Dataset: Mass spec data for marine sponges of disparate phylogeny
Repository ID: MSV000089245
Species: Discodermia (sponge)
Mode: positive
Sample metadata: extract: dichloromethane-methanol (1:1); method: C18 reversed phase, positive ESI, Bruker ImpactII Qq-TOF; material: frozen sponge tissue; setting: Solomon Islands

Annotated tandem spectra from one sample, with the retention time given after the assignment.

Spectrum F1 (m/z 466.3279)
strong (>30%): 294.314 [C20H40N+] 466.328 [precursor]
medium (5-30%): 155.009 [C3H8O5P+] 295.318 312.325 [C20H42NO+] 448.318 [C23H47NO5P+]
weak (<5%): 84.081 [C5H10N+] 98.984 [H4O4P+] 313.328 423.286 [C21H44O6P+]
C23H49NO6P+; most likely C23H48NO6P as [M+H]+. No structure assigned. Class: Glycerophospholipids. Confidence 0.97. tR 735 s.
Ranked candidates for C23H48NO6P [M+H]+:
0.09 CCCCCCCCC=CCCCCCCCCNCCOP(=O)(O)OCC(O)CO (in silico)
0.91 something else

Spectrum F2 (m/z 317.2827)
strong (>30%): 299.272 [C22H35+] 317.283 [precursor]
medium (5-30%): 81.070 [C6H9+] 93.070 [C7H9+] 95.085 [C7H11+] 105.069 [C8H9+] 107.085 [C8H11+] 109.100 [C8H13+] 119.085 [C9H11+] 121.100 [C9H13+] 123.116 [C9H15+] 133.101 [C10H13+] 135.116 [C10H15+] 145.100 [C11H13+] 147.116 [C11H15+] 149.132 [C11H17+] 273.257 [C20H33+] 315.267
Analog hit: FA 20:3 | [M+H-H2O]+ | delta +28.0313 | +C2H4. Ion formula C22H37O+. Reads as C2H4 more (chain two carbons longer, or two methyls). The link is tentative. tR 736 s.

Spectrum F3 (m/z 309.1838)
strong (>30%): 81.033 [C5H5O+] 309.185 [precursor]
medium (5-30%): 91.054 [C7H7+] 93.070 [C7H9+] 95.049 [C6H7O+] 105.069 [C8H9+] 119.085 [C9H11+] 121.101 [C9H13+] 131.085 [C10H11+] 135.080 [C9H11O+] 145.101 [C11H13+] 147.080 [C10H11O+] 157.101 [C12H13+] 159.080 [C11H11O+] 161.096 [C11H13O+] 175.111 [C12H15O+] 227.142 [C16H19O+] 291.174 [C21H23O+]
Ion formula C21H25O2+; adduct and structure open. Confidence 1.00. tR 680 s.
Ranked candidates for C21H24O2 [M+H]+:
0.07 CC(C=CCc1ccoc1)=CC=CC(C)=CCCc1ccoc1 (in silico)
0.05 CC(=CCCc1ccoc1)CC#CC1(C)CCCc2ccoc21
0.88 something else

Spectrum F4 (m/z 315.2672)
strong (>30%): 81.070 [C6H9+] 91.054 [C7H7+] 93.070 [C7H9+] 95.085 [C7H11+] 105.070 [C8H9+] 107.085 [C8H11+] 109.101 [C8H13+] 119.085 [C9H11+] 121.101 [C9H13+] 123.116 [C9H15+] 133.101 [C10H13+] 135.116 [C10H15+] 149.132 [C11H17+] 299.272 315.268 [precursor]
medium (5-30%): 79.054 [C6H7+] 145.100 [C11H13+] 147.116 [C11H15+]
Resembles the [M+H-H2O]+ spectrum of FA 20:3 (m/z 289.2526); the precursor differs by +C2H2. Ion formula C22H35O+. Most simply C2H2 more (two carbons and a double bond), position undetermined. The scaffold is a hypothesis. tR 741 s.

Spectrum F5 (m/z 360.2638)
strong (>30%): 81.070 [C6H9+] 142.097 [C6H12N3O+] 278.222 [C16H28N3O+] 360.264 [precursor]
medium (5-30%): 83.049 [C5H7O+] 95.085 [C7H11+] 109.101 [C8H13+] 137.131 [C10H17+] 143.100 219.174 [C15H23O+] 279.224
C21H34N3O2+; most likely C21H33N3O2 as [M+H]+. No structure assigned. Class: Prenol lipids. Confidence 0.94. tR 692 s.
Ranked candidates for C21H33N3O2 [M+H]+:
0.07 dotofide, C=C1CCCC(C)(C)C1CCC(C)=CC(=O)NC(=N)NC(=O)C=C(C)C
0.06 CC(C)=CCCC(C)=CCCC(C)=CC(=O)NC(=N)NC(=O)C=C(C)C
0.87 something else

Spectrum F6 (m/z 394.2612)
strong (>30%): 376.251 [C19H38NO4S+]
medium (5-30%): 278.284 279.287 296.294 [C19H38NO+] 377.254
weak (<5%): 82.065 [C5H8N+] 188.052 378.250 394.262 [precursor]
C19H40NO5S+; most likely C19H39NO5S as [M+H]+. No structure assigned. Class: Organic sulfuric acids and derivatives. Confidence 0.99. tR 620 s.

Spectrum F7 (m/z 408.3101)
strong (>30%): 390.300 [C24H40NO3+] 408.310 [precursor]
medium (5-30%): 81.069 [C6H9+] 93.069 [C7H9+] 95.085 [C7H11+] 107.085 [C8H11+] 109.101 [C8H13+] 121.100 [C9H13+] 123.116 [C9H15+] 135.116 [C10H15+] 137.059 [C8H9O2+] 137.131 [C10H17+] 149.132 [C11H17+] 163.147 [C12H19+] 247.241 [C18H31+] 275.237 [C19H31O+] 310.201 [C17H28NO4+] 391.303
C24H42NO4+; most likely C24H41NO4 as [M+H]+. No structure assigned. Confidence 0.84. tR 727 s.

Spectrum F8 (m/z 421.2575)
strong (>30%): 109.064 [C7H9O+] 123.044 [C7H7O2+] 155.070 [C8H11O3+]
medium (5-30%): 95.049 [C6H7O+] 110.068 113.059 [C6H9O2+] 156.073 343.226 [C22H31O3+]
weak (<5%): 124.047 137.059 [C8H9O2+] 139.038 [C7H7O3+] 344.229 421.258 [precursor]
Ion formula C24H37O6+; adduct and structure open. Confidence 0.99. tR 680 s.

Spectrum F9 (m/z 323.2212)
strong (>30%): 137.059 [C8H9O2+] 305.210 [C19H29O3+]
medium (5-30%): 81.070 [C6H9+] 95.085 [C7H11+] 126.055 140.070 166.085 277.216 [C18H29O2+] 306.214
C19H31O4+; most likely C19H30O4 as [M+H]+. No structure assigned. Confidence 0.87. tR 648 s.

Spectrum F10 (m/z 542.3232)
strong (>30%): 542.324 [precursor]
medium (5-30%): 104.107 [C5H14NO+] 184.073 [C5H15NO4P+] 450.277 468.286 [C25H43NO5P+] 524.316 539.385 540.403
LPC 20:5, C28H48NO7P, [M+H]+; lysophosphatidylcholine by its class-specific fragments. tR 692 s.

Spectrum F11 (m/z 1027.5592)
strong (>30%): 398.229 [C17H37NO7P+] 456.271 1027.564 [precursor]
medium (5-30%): 190.107 [C8H16NO4+ from *C(=O)C(O)C(O)C(COC)N(C)C] 399.232 457.275 506.324
weak (<5%): 507.327 1009.554
C50H83N4O16P, seen as [M+H]+. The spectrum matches calyculinamide, COCC(C(O)C(O)C(=O)NCCC(C)c1nc(C=CCC2OC3(CC(O)C2C)OC(C(CC(O)C(C)C(O)C(C)C=C(C)C(C)=CC=CC(C)=CC(N)=O)OC)C(OP(=O)(O)O)C3(C)C)co1)N(C)C (MSI level 2). Compound class: Prenol lipids. tR 636 s.
